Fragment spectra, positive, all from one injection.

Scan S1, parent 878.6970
184.073 (100), 603.532 (47, C39H71O4+), 604.544 (22), 605.548 (22, C39H73O4+), 606.562 (13), 242.154 (8, C16H20NO+), 125.003 (8), 341.308 (7), 878.706 (7, C52H97NO7P+ precursor), 666.309 (7), 283.019 (6), 505.383 (6), 779.075 (6), 858.596 (6), 264.276 (5), 450.192 (5), 626.426 (5), 764.538 (5), 216.097 (5, C6H19NO5P+), 365.160 (5), 628.552 (5), 286.992 (5), 549.345 (5), 99.048 (5), 265.253 (5, C18H33O+), 601.426 (5, C33H62O7P+), 876.680 (5), 811.706 (5)
Interpretation: ether phosphatidylcholine; PC O-44:5; C52H96NO7P; [M+H]+. Elutes at 453 s.

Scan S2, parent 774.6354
184.074 (100), 733.518 (13), 589.505 (11), 774.634 (11, C44H89NO7P+ precursor), 631.554 (10), 167.979 (9), 632.564 (8), 591.548 (7), 543.176 (6), 644.330 (6), 771.499 (6), 169.191 (5), 339.306 (5, C25H39+), 644.229 (5), 461.243 (5), 688.951 (5), 325.166 (5), 367.199 (5), 445.268 (5), 458.799 (5), 604.559 (5, C39H74NO3+ (loss of C5H15O4P)), 437.209 (4), 97.106 (4), 272.157 (4), 353.241 (4), 393.300 (4, C24H41O4+), 442.241 (4), 605.556 (4, C36H78O4P+ (loss of C8H11NO3))
Interpretation: Level 3: PC O-36:1 | C44H88NO7P | [M+H]+. Elutes at 408 s.

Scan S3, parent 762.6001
184.074 (100), 578.533 (26, C40H68NO+ (loss of C2H17O7P)), 577.510 (18), 579.533 (12, C37H71O4+ (loss of C5H14NO4P)), 185.079 (11), 256.155 (11, C13H22NO4+), 266.226 (7), 241.042 (7), 446.345 (7), 191.107 (7, C12H15O2+), 313.281 (7), 163.129 (7), 246.166 (7), 95.113 (6), 204.096 (6), 343.132 (6), 580.546 (6, C40H70NO+ (loss of C2H15O7P)), 237.215 (6), 133.090 (6), 415.189 (5), 509.705 (5), 576.498 (5), 642.751 (5), 713.874 (5), 105.072 (5), 188.134 (5), 762.602 (5, C42H85NO8P+ precursor), 399.135 (5)
Interpretation: phosphatidylcholine; PC 34:0; C42H84NO8P; [M+H]+. Elutes at 434 s.

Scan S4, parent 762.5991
184.075 (100), 577.516 (54, C37H69O4+ (loss of C5H16NO4P)), 578.528 (12), 575.505 (11), 579.520 (11), 762.599 (8, C42H85NO8P+ precursor), 135.119 (7), 460.293 (6), 86.099 (6), 576.498 (6), 281.099 (6), 255.079 (5), 187.142 (5), 267.268 (5, C18H35O+), 308.306 (5), 575.902 (5), 185.079 (5), 149.022 (5, C8H5O3+), 717.193 (5), 497.345 (4), 619.570 (4, C40H75O4+ (loss of C2H10NO4P)), 673.468 (4), 105.035 (4), 239.232 (4), 316.280 (4), 339.282 (4), 341.296 (4), 325.313 (4)
Interpretation: PC 34:0, C42H84NO8P, [M+H]+; phosphatidylcholine by its class-specific fragments. Elutes at 442 s.

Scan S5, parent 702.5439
339.289 (100, C21H39O3+), 340.293 (25), 364.264 (17), 279.268 (13, C19H35O+), 266.286 (8), 135.118 (6, C10H15+), 563.536 (6, C37H71O3+ (loss of C2H6NO4P)), 184.074 (5), 313.271 (5, C19H37O3+), 561.522 (5, C37H69O3+ (loss of C2H8NO4P)), 365.264 (5), 308.295 (5, C20H38NO+), 265.258 (4), 341.308 (3), 81.073 (3), 97.065 (3), 420.295 (3), 95.089 (3), 309.299 (3), 165.164 (3), 109.106 (3), 284.295 (3), 564.538 (3), 562.522 (3), 247.243 (2), 155.181 (2), 107.088 (2), 121.105 (2)
Interpretation: Ion formula C39H77NO7P+; adduct and structure open. Likely class: Glycerophospholipids. Confidence 1.00. Elutes at 489 s.

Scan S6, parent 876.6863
184.074 (100), 876.682 (17, C52H95NO7P+ precursor), 603.538 (17, C39H71O4+), 605.558 (13, C36H78O4P+), 185.076 (7), 327.284 (6), 412.085 (5), 787.475 (5), 138.058 (5), 573.472 (5), 575.230 (5), 463.350 (4), 180.184 (4), 549.293 (4), 371.160 (4), 385.181 (4), 619.530 (4), 465.237 (4), 401.066 (4), 618.579 (3), 255.084 (3), 337.268 (3), 735.878 (3), 466.283 (3), 331.344 (3), 473.334 (3), 811.492 (3), 186.079 (3)
Interpretation: ether phosphatidylcholine; PC O-44:6; C52H94NO7P; [M+H]+. Elutes at 479 s.

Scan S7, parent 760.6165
184.074 (100), 577.519 (19, C37H69O4+ (loss of C6H18NO3P)), 617.583 (11, C41H77O3+ (loss of C2H10NO4P)), 339.287 (7, C21H39O3+), 616.571 (7), 619.586 (6), 578.538 (6), 313.271 (5, C19H37O3+), 123.116 (4, C9H15+), 341.313 (4), 239.127 (4, C13H19O4+), 361.229 (4), 314.286 (4), 393.351 (4), 340.327 (4), 209.149 (4), 340.277 (4), 620.611 (3), 173.027 (3), 575.502 (3), 672.376 (3), 121.100 (3), 695.391 (3), 235.094 (3), 281.133 (3), 536.349 (3), 389.265 (3), 617.544 (3)
Interpretation: Level 3: PC O-35:1 | C43H86NO7P | [M+H]+. Elutes at 452 s.

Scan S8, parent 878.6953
184.075 (100), 603.534 (29, C39H71O4+), 605.549 (23, C39H73O4+), 604.541 (15, C35H75NO4P+), 185.074 (14), 216.069 (10), 788.488 (8), 167.104 (8), 213.172 (7), 876.697 (7), 847.445 (6), 492.192 (6), 820.632 (6), 878.688 (6, C52H97NO7P+ precursor), 599.517 (6, C36H72O4P+), 630.328 (5), 617.605 (5, C45H77+), 598.787 (5), 791.539 (5), 764.465 (5), 263.237 (5, C18H31O+), 845.472 (5), 643.595 (5), 615.548 (5, C37H76O4P+), 606.567 (5), 690.633 (5), 369.207 (5, C23H29O4+), 790.547 (5)
Interpretation: Lipid: PC O-44:5 (C52H96NO7P, [M+H]+). Elutes at 467 s.

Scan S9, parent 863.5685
603.533 (100, C39H71O4+), 605.550 (80, C39H73O4+), 604.536 (60), 606.559 (25), 339.283 (9), 283.020 (8, C8H12O9P+), 265.259 (7), 384.183 (7), 97.093 (6), 184.075 (6), 766.499 (6), 601.511 (5), 387.287 (5, C25H39O3+), 477.309 (5, C24H45O9+), 209.084 (5), 694.509 (4), 603.425 (4, C29H64O10P+), 194.103 (4), 267.271 (4), 274.087 (4), 654.539 (4), 768.532 (4), 296.247 (4), 283.196 (4), 389.306 (4), 342.300 (4), 366.142 (4), 607.556 (4)
Interpretation: Ion C45H84O13P+, likely [M+H]+ of C45H83O13P; structure open. Likely class: Glycerophospholipids. Confidence 0.91. Elutes at 478 s.

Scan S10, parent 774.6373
184.075 (100), 185.073 (19), 592.547 (13, C41H70NO+ (loss of C3H19O6P)), 713.878 (12), 774.639 (12, C44H89NO7P+ precursor), 425.309 (10), 591.570 (10, C39H75O3+ (loss of C5H14NO4P)), 566.318 (10), 339.284 (9), 161.092 (9), 164.013 (9), 435.225 (9), 143.118 (8), 340.651 (8), 591.525 (8), 369.220 (8), 597.591 (8, C42H77O+ (loss of C2H12NO6P)), 366.142 (7), 307.300 (7, C21H39O+), 633.564 (7), 207.999 (7, C5H7NO6P+), 371.150 (7), 520.905 (7), 646.078 (7), 646.905 (6), 634.567 (6), 584.130 (6), 381.112 (6)
Interpretation: [M+H]+ of PC O-36:1, C44H88NO7P (rule-based lipid annotation). Elutes at 398 s.

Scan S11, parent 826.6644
184.074 (100), 826.670 (15, C48H93NO7P+ precursor), 477.238 (15), 741.464 (14), 742.475 (10), 569.273 (8), 124.036 (7), 86.097 (7, C5H12N+), 339.285 (7, C21H39O3+), 388.131 (7), 223.093 (6), 709.380 (6), 232.217 (6), 203.058 (6), 252.918 (6), 209.089 (5), 274.087 (5), 223.975 (5), 613.290 (5), 130.070 (5), 477.390 (5, C30H53O4+), 659.678 (5), 765.568 (5), 567.770 (5), 743.512 (5), 822.646 (5), 429.182 (5), 463.161 (4)
Interpretation: [M+H]+ of PC O-40:3, C48H92NO7P (rule-based lipid annotation). Elutes at 426 s.

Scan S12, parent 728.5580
337.274 (100, C21H37O3+), 339.289 (71, C21H39O3+), 338.278 (23), 340.292 (21), 392.295 (20), 390.277 (14), 307.300 (13, C21H39O+), 587.543 (13, C39H71O3+ (loss of C2H8NO4P)), 589.549 (11), 294.320 (8), 95.088 (7), 119.089 (6), 135.118 (6), 97.068 (5), 265.252 (5, C18H33O+), 591.569 (5, C39H75O3+ (loss of C2H4NO4P)), 306.280 (5, C20H36NO+), 123.118 (5), 365.303 (5, C23H41O3+), 149.134 (5), 590.553 (4), 292.299 (4, C20H38N+), 305.289 (4), 308.306 (4), 107.087 (4), 466.331 (4), 591.538 (4), 109.100 (4)
Interpretation: Lipid PE O-36:3 (C41H78NO7P, [M+H]+); chains and positions are not fixed. Confidence 0.90. Elutes at 456 s.

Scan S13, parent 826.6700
184.073 (100), 741.479 (20), 742.469 (15), 291.341 (10), 209.079 (9, C11H13O4+), 726.435 (9), 564.383 (9), 384.325 (9, C26H42NO+), 759.414 (9), 192.115 (8), 321.211 (8), 501.234 (8), 383.110 (8), 175.156 (8), 631.636 (8, C43H83O2+ (loss of C5H10NO5P)), 797.407 (8), 264.265 (7), 366.139 (7), 339.031 (7), 765.525 (7), 379.161 (7), 627.291 (6), 688.386 (6), 237.119 (6), 512.223 (6), 477.221 (6), 547.352 (6), 313.279 (6)
Interpretation: Lipid: PC O-40:3 (C48H92NO7P, [M+H]+). Elutes at 405 s.

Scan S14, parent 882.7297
184.073 (100), 627.529 (80), 283.020 (49), 605.552 (40, C39H73O4+), 604.535 (30), 341.302 (28, C21H41O3+), 603.534 (23, C39H71O4+), 606.558 (14, C35H77NO4P+), 185.068 (11), 880.710 (9), 95.088 (9), 596.893 (8), 628.527 (8), 837.561 (8), 479.326 (8), 181.125 (7), 790.479 (7), 583.325 (7), 699.609 (7), 223.238 (7), 431.246 (7), 796.611 (7), 392.243 (7), 145.103 (7), 776.629 (7), 627.466 (6), 93.071 (6, C7H9+), 566.219 (6)
Interpretation: ether phosphatidylcholine; PC O-44:3; C52H100NO7P; [M+H]+. Only the total of carbons and double bonds is known. Elutes at 487 s.

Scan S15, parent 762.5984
184.074 (100), 577.517 (36, C37H69O4+ (loss of C5H16NO4P)), 425.216 (12), 762.589 (10), 578.515 (10, C36H68NO4+ (loss of C6H17O4P)), 389.301 (8, C25H41O3+), 619.595 (6), 185.076 (5), 313.278 (4), 579.526 (4), 359.260 (4), 339.293 (4), 355.065 (4), 151.147 (4), 186.090 (4), 618.594 (3), 265.250 (3), 337.263 (3), 580.530 (3), 353.289 (3), 168.067 (3), 155.109 (3), 622.886 (3), 365.212 (3), 723.601 (3), 124.997 (3), 155.037 (3), 361.277 (3)
Interpretation: [M+H]+ of PC 34:0, C42H84NO8P (rule-based lipid annotation). Elutes at 473 s.

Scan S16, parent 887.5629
627.534 (100, C41H71O4+), 628.536 (52), 341.305 (26, C21H41O3+), 629.547 (25, C41H73O4+), 283.019 (18, C8H12O9P+), 630.554 (9), 269.228 (8, C20H29+), 184.074 (7), 887.556 (6, C47H84O13P+ precursor), 342.306 (6), 885.556 (4), 631.581 (4), 203.180 (4), 605.533 (3), 131.087 (3), 267.270 (3), 199.148 (3), 95.090 (2), 421.278 (2), 207.140 (2), 287.930 (2), 605.418 (2), 163.157 (2), 883.734 (2), 245.232 (2), 608.561 (2), 91.055 (2)
Interpretation: Ion C47H84O13P+, likely [M+H]+ of C47H83O13P; structure open. Likely class: Glycerophospholipids. Confidence 0.96. Elutes at 462 s.

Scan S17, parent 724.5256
337.275 (100, C21H37O3+), 339.290 (85, C21H39O3+), 392.293 (31), 164.008 (21, C2H8NNaO4P+), 390.275 (21), 123.118 (16), 681.478 (13, C37H71NaO7P+ (loss of C2H5N)), 365.298 (13), 184.075 (13), 307.297 (12), 720.579 (10), 724.528 (9, C39H76NNaO7P+ precursor), 684.493 (9), 294.316 (8, C20H40N+), 625.513 (8), 303.198 (7), 394.273 (7), 421.300 (7), 340.290 (7), 93.075 (7), 107.092 (7), 261.222 (6, C18H29O+), 292.312 (6), 681.531 (6), 364.260 (6), 306.277 (6), 159.118 (6), 506.359 (6)
Interpretation: Lipid PE O-34:2 (C39H76NO7P, [M+Na]+); chains and positions are not fixed. This ion alone may not settle the call. Confidence 0.91. Elutes at 459 s.

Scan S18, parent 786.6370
184.074 (100), 605.547 (83, C39H73O4+ (loss of C6H16NO3P)), 603.534 (24, C39H71O4+ (loss of C6H18NO3P)), 339.287 (13, C21H39O3+), 604.533 (12), 606.552 (11), 352.284 (6, C21H38NO3+), 185.079 (6), 341.303 (4), 265.251 (4), 340.289 (2), 425.214 (2), 601.512 (2), 123.118 (2)
Interpretation: The ion is best explained as C45H89NO7P+. Elutes at 473 s.

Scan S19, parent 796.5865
184.075 (100), 607.557 (21), 655.560 (18), 268.281 (14), 184.108 (11, C6H19NO3P+), 475.146 (11), 606.562 (11), 265.246 (9), 609.555 (9), 125.927 (9), 155.014 (8), 125.007 (8), 353.289 (8), 179.068 (7, C10H11O3+), 208.002 (7), 366.128 (7), 565.576 (7), 534.221 (7), 594.392 (7, C33H57NO6P+), 656.571 (7, C39H79NO4P+ (loss of C6H4O4)), 608.551 (7), 181.102 (6, C14H13+), 266.088 (6), 533.337 (6), 771.493 (6), 310.314 (6), 135.121 (6), 361.206 (6)
Interpretation: Best ion formula, uncertain: C45H83NO8P+. Likely class: Glycerophospholipids. Confidence 0.74. Elutes at 445 s.

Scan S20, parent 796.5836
184.075 (100), 607.555 (38), 655.558 (20), 656.572 (12, C39H79NO4P+ (loss of C6H4O4)), 608.564 (12), 606.556 (10), 321.237 (8), 605.550 (7, C39H73O4+ (loss of C6H10NO4P)), 137.132 (7, C10H17+), 794.582 (7), 149.135 (7), 533.427 (6), 181.083 (6), 475.235 (6), 605.764 (5), 657.579 (5, C43H77O4+ (loss of C2H6NO4P)), 655.643 (5), 510.379 (5), 761.289 (5), 242.045 (5, C13H8NO4+), 352.284 (5, C21H38NO3+), 621.303 (5), 635.359 (4), 456.129 (4), 653.563 (4, C40H78O4P+ (loss of C5H5NO4)), 185.079 (4), 339.284 (4), 365.188 (4)
Interpretation: Ion formula C45H83NO8P+; adduct and structure open. Likely class: Glycerophospholipids. Confidence 0.96. Elutes at 456 s.

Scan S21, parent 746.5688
605.549 (100, C39H73O4+ (loss of C2H8NO4P)), 184.074 (42), 606.552 (35), 308.294 (13, C20H38NO+), 151.149 (10), 607.558 (8), 667.815 (8), 310.312 (8, C20H40NO+), 603.514 (7), 484.276 (7), 375.880 (7), 597.309 (6), 211.095 (6, C11H15O4+), 185.079 (5), 268.270 (5), 605.123 (5), 647.350 (5), 535.199 (5), 603.577 (5), 137.134 (5), 546.348 (5), 329.243 (5), 371.160 (5), 520.003 (5), 547.700 (5), 714.514 (5), 266.260 (5), 566.214 (4)
Interpretation: Ion formula C41H81NO8P+; adduct and structure open. Likely class: Glycerophospholipids. Confidence 0.99. Elutes at 401 s.

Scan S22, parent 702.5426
339.289 (100, C21H39O3+), 340.302 (16), 364.259 (16, C18H39NO4P+), 279.269 (15, C19H35O+), 308.291 (10, C20H38NO+), 265.252 (7, C18H33O+), 311.264 (5), 561.533 (5, C34H74O3P+ (loss of C5H3NO4)), 107.086 (5, C8H11+), 341.299 (4), 563.542 (4, C37H71O3+ (loss of C2H6NO4P)), 135.119 (4), 111.120 (4), 141.170 (4), 444.296 (3), 314.283 (3), 343.191 (3), 213.192 (3), 419.192 (3), 149.135 (3), 266.288 (3), 313.278 (3), 378.047 (3), 95.089 (3), 613.294 (3), 181.086 (3), 125.135 (3), 562.545 (3)
Interpretation: Ion formula C39H77NO7P+; adduct and structure open. Likely class: Glycerophospholipids. Confidence 0.97. Elutes at 426 s.

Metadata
Organism or sample type: Homo sapiens
Acquired on: maXis
Sample metadata: blank or medium control
Method: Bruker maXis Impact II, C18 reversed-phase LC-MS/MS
Clinical group: cystic fibrosis
Extract: ethyl acetate and methanol
Material: sputum
Project: Longitudinal CF Sputum Samples
